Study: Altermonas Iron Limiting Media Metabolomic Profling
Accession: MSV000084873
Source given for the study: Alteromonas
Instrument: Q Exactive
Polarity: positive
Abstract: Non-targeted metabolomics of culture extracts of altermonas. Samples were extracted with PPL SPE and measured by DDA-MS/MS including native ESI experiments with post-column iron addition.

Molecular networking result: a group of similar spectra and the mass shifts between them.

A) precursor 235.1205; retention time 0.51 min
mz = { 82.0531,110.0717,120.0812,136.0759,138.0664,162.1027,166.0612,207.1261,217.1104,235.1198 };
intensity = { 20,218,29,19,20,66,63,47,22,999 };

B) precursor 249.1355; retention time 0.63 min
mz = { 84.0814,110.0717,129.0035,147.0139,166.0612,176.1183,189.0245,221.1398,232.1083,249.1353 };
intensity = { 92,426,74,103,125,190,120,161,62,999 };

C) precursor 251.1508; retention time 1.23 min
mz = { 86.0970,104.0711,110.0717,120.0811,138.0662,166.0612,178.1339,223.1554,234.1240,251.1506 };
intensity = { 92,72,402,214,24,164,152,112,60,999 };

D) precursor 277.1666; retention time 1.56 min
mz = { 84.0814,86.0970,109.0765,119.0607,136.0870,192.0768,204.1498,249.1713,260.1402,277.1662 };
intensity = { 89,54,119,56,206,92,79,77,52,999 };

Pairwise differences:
C vs A: delta m/z 16.0303, +CH4
B vs A: delta m/z 14.0150, +CH2
D vs C: delta m/z 26.0158, +C2H2

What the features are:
A: Diagnostic: 110.0717 histidine immonium. [M+H]+ of C11H14N4O2. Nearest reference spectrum Cyclo(his-pro), O=C1NC(Cc2cnc[nH]2)C(=O)N2CCCC12; the fit is partial, so an isomer is as likely. Belongs to Carboxylic acids and derivatives.
C: Ion formula probably C12H19N4O2+.
B: Composition C12H17N4O2+; not identified further.
D: Fragment formulas: 249.1713 C13H21N4O+, 204.1498 C12H18N3+, 192.0768 C9H10N3O2+, 136.0870 C7H10N3+, 109.0765 C6H9N2+, 84.0814 C5H10N+. Best formula C14H20N4O2 as [M+H]+; not identified further.
